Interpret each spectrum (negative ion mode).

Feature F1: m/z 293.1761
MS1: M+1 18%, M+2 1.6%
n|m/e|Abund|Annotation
1|71.0124|74|
2|220.1463|87|
3|221.1543|624|C14H21O2- (C3H4O2 lost)
4|236.1052|1000|C13H16O4-•
5|293.1758|393|precursor
The ion is C17H25O4-. RT = 1.3 min Collision energy 21.5.

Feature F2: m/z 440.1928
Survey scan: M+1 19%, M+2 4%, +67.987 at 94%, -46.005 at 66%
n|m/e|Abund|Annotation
1|334.1662|1000|C18H24NO5-
2|394.1870|252|C20H28NO7- (CH2O2 lost)
The ion is C21H30NO9-. RT = 1.6 min Collision energy 21.5.

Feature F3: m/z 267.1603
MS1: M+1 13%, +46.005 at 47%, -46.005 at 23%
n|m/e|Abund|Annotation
1|59.0124|86|
2|141.0913|71|C8H13O2-
3|158.9959|39|
4|210.0894|138|C11H14O4-•
5|221.1548|58|C14H21O2- (CH2O2 lost)
6|223.1698|558|C14H23O2- (CO2 lost)
7|232.9557|35|
8|267.1604|1000|precursor
The ion is C15H23O4-. RT = 1.7 min Collision energy 21.5.

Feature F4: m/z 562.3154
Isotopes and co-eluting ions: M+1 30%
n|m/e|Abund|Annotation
1|277.2173|706|C18H29O2-
2|502.2940|1000|C25H45NO7P- (C2H4O2 lost)
Fragments are those of a lysophosphatidylcholine. Mass fits LPC 18:3, C26H48NO7P, as [M+HCOO]-. RT = 1.8 min Collision energy 21.5.

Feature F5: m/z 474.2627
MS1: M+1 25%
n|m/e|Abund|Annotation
1|196.0376|45|C5H11NO5P-
2|277.2173|1000|C18H29O2-
3|474.2625|438|precursor
[M-H]- of LPE 18:3, C23H42NO7P (rule-based lipid annotation). Double-bond position and branching are not determined. RT = 1.8 min Collision energy 21.5.

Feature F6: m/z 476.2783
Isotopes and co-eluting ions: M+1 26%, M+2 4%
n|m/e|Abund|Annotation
1|196.0373|43|C5H11NO5P-
2|279.2330|1000|C18H31O2-
3|476.2784|471|precursor
C23H43NO7P-; most likely C23H44NO7P as [M-H]-. No structure assigned. Class: Glycerophospholipids. RT = 2.3 min Collision energy 21.5.

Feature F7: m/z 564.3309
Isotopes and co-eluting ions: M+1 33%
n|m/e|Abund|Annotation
1|56.0357|56|
2|279.2330|534|C18H31O2-
3|504.3097|1000|C25H47NO7P- (C2H4O2 lost)
[M+HCOO]- of LPC 18:2, C26H50NO7P (rule-based lipid annotation). Double-bond position and branching are not determined. RT = 2.3 min Collision energy 21.5.

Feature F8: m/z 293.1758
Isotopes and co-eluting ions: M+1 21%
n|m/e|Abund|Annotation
1|71.0124|70|
2|200.8582|80|
3|220.1456|84|
4|221.1543|695|C14H21O2- (C3H4O2 lost)
5|236.1051|1000|C13H16O4-•
6|293.1772|586|precursor
The ion is C17H25O4-. RT = 2.4 min Collision energy 21.5.

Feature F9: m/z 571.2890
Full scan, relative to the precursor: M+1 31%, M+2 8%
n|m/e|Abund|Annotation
1|70.9534|14|
2|70.9575|14|
3|86.9560|5|
4|152.9946|53|
5|241.0119|45|C6H10O8P-
6|249.9588|5|
7|255.2324|51|C16H31O2-
8|315.0489|28|C9H16O10P-
9|391.2257|48|C19H36O6P-
10|571.2891|1000|precursor
lysophosphatidylinositol; LPI 16:0; C25H49O12P; [M-H]-. RT = 2.5 min Collision energy 21.5.

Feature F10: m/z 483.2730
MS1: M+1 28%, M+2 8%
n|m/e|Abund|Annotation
1|70.0396|50|
2|70.0439|56|
3|152.9947|48|
4|227.0330|35|C6H12O7P-
5|255.2328|405|C16H31O2-
6|483.2728|1000|precursor
Fragments are those of a lysophosphatidylglycerol. Mass fits LPG 16:0, C22H45O9P, as [M-H]-. Branching and the place of the chain on the backbone are not determined. RT = 2.8 min Collision energy 21.5.

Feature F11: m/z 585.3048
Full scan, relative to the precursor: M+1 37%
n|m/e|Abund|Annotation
1|65.0355|53|
2|84.0911|17|
3|122.1309|14|
4|152.9944|27|
5|185.1576|16|
6|241.0112|27|C6H10O8P-
7|269.2494|20|C17H33O2-
8|315.0468|22|
9|346.9647|16|
10|405.2390|29|
11|433.6932|15|
12|585.3048|1000|precursor
lysophosphatidylinositol; LPI 17:0; C26H51O12P; [M-H]-. The spectrum gives chain length, not branching or attachment site. RT = 2.9 min Collision energy 21.5.

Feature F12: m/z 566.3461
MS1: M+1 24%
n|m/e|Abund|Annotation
1|224.0695|42|C7H15NO5P-
2|281.2485|577|C18H33O2-
3|329.2236|41|
4|506.3251|1000|C25H49NO7P- (C2H4O2 lost)
[M+HCOO]- of LPC 18:1, C26H52NO7P (rule-based lipid annotation). Double-bond position and branching are not determined. RT = 3.0 min Collision energy 21.5.

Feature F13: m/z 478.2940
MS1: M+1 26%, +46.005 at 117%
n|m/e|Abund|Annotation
1|71.0601|110|
2|71.0654|134|
3|71.0687|125|
4|106.9594|56|
5|111.0953|50|
6|196.0379|78|C5H11NO5P-
7|260.7267|66|
8|281.2487|1000|C18H33O2-
9|478.2939|755|precursor
LPE 18:1, C23H46NO7P, [M-H]-; lysophosphatidylethanolamine by its class-specific fragments. RT = 3.2 min Collision energy 21.5.

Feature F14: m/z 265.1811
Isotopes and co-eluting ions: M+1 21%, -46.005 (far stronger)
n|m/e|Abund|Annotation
1|70.9555|68|
2|219.1751|1000|C15H23O- (CH2O2 lost)
The ion is C16H25O3-. RT = 3.6 min Collision energy 21.5.

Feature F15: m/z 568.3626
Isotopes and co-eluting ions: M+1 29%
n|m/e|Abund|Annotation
1|283.2643|288|C18H35O2-
2|508.3409|1000|C25H51NO7P- (C2H4O2 lost)
Lipid: LPC 18:0 (C26H54NO7P, [M+HCOO]-). The spectrum gives chain length, not branching or attachment site. RT = 4.9 min Collision energy 21.5.

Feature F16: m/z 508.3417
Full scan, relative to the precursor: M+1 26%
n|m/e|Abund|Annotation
1|118.8781|40|
2|131.0291|43|
3|159.9598|39|
4|196.0385|48|C5H11NO5P-
5|214.0479|61|C5H13NO6P-
6|311.2956|929|C20H39O2-
7|372.1833|41|
8|508.3406|1000|precursor
Level 3: LPE 20:0 | C25H52NO7P | [M-H]-. The spectrum gives chain length, not branching or attachment site. RT = 7.1 min Collision energy 21.5.

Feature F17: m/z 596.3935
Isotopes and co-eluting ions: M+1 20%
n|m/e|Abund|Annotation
1|71.0611|209|
2|71.0652|108|
3|71.0684|89|
4|93.9820|57|
5|94.8759|53|
6|134.9802|57|
7|158.9742|63|
8|167.0056|56|
9|175.1465|59|
10|253.7794|54|
11|311.2952|339|C20H39O2-
12|518.3022|60|
13|536.3723|1000|C27H55NO7P- (C2H4O2 lost)
14|537.5936|58|
Lipid: LPC 20:0 (C28H58NO7P, [M+HCOO]-). The spectrum gives chain length, not branching or attachment site. RT = 7.1 min Collision energy 21.5.

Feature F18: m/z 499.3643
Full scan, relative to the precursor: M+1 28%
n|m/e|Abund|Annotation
1|99.0072|104|
2|125.0959|733|
3|169.0863|47|C9H13O3-
4|187.0967|391|C9H15O4-
5|243.1237|579|C12H19O5-
6|255.2328|850|C16H31O2-
7|261.1342|659|C12H21O6-
8|499.3638|1000|precursor
The ion is C28H51O7-. Class: Glycerolipids. RT = 7.1 min Collision energy 21.5.

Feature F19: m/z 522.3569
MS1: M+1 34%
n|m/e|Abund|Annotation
1|58.0409|59|
2|196.0373|60|C5H11NO5P-
3|325.3116|877|C21H41O2-
4|522.3566|1000|precursor
Lipid: LPE 21:0 (C26H54NO7P, [M-H]-). The spectrum gives chain length, not branching or attachment site. RT = 8.4 min Collision energy 21.5.

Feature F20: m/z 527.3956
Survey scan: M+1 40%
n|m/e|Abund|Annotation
1|125.0960|676|
2|169.0853|45|
3|187.0969|330|C9H15O4-
4|243.1237|535|C12H19O5-
5|261.1346|607|C12H21O6-
6|283.2644|797|C18H35O2-
7|527.3950|1000|precursor
The ion is C30H55O7-. RT = 9.0 min Collision energy 21.5.

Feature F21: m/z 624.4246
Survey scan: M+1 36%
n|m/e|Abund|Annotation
1|339.3271|263|C22H43O2-
2|564.4034|1000|C29H59NO7P- (C2H4O2 lost)
LPC 22:0, C30H62NO7P, [M+HCOO]-; lysophosphatidylcholine by its class-specific fragments. RT = 9.1 min Collision energy 21.5.

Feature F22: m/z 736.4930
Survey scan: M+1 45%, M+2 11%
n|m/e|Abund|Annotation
1|152.9949|78|C3H6O5P-
2|277.2174|688|C18H29O2-
3|279.2330|714|C18H31O2-
4|736.4927|1000|precursor
C41H71NO8P-; most likely C41H72NO8P as [M-H]-. No structure assigned. Class: Glycerophospholipids. RT = 9.4 min Collision energy 21.5.

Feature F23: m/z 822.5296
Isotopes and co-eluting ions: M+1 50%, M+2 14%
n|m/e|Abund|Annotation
1|277.2173|1000|C18H29O2-
2|502.2941|69|C25H45NO7P-
3|762.5083|721|C43H73NO8P- (C2H4O2 lost)
Level 3: PC 18:3_18:3 | C44H76NO8P | [M+HCOO]-. Double-bond positions are not determined. RT = 10.2 min Collision energy 21.5.

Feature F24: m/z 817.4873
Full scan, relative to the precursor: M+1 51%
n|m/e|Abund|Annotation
1|65.9710|13|
2|68.0033|13|
3|99.0163|14|
4|148.8125|13|
5|241.0113|54|C6H10O8P-
6|241.2186|27|
7|277.2176|46|C18H29O2-
8|295.2279|19|C18H31O3-
9|377.2096|54|C18H34O6P-
10|409.4328|14|
11|539.2648|37|
12|539.3564|29|
13|817.4869|1000|precursor
Fragments are those of a phosphatidylinositol. Mass fits PI 15:0_18:3, C42H75O13P, as [M-H]-. RT = 10.2 min Collision energy 21.5.

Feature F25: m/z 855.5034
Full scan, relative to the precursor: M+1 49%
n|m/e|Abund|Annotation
1|69.8778|5|
2|95.0522|11|
3|95.0590|57|
4|152.9948|12|
5|223.0013|15|C6H8O7P-
6|241.0116|76|C6H10O8P-
7|277.2171|46|C18H29O2-
8|279.2334|36|C18H31O2-
9|297.0386|8|C9H14O9P-
10|413.2103|33|C21H34O6P-
11|415.2260|44|C21H36O6P-
12|575.2629|38|C27H44O11P-
13|577.2793|38|C27H46O11P-
14|595.2872|7|C27H48O12P-
15|855.5034|1000|precursor
Lipid: PI 18:2_18:3 (C45H77O13P, [M-H]-). Chain lengths come from the fragments; sn-positions and double-bond positions are open. RT = 10.2 min Collision energy 21.5.

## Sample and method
Species: Solanum lycopersicum
Instrument: Thermo Q Exactive Plus Orbitrap
Study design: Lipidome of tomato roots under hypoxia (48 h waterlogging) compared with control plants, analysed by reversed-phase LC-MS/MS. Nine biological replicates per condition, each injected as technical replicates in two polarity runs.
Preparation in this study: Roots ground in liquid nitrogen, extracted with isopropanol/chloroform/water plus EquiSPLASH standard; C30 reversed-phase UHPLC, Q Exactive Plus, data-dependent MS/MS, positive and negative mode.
Strain: Moneymaker
Material: roots
Treatment: control (no waterlogging)
Extract: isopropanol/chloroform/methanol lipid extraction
Method: C30 reversed phase, negative mode
Data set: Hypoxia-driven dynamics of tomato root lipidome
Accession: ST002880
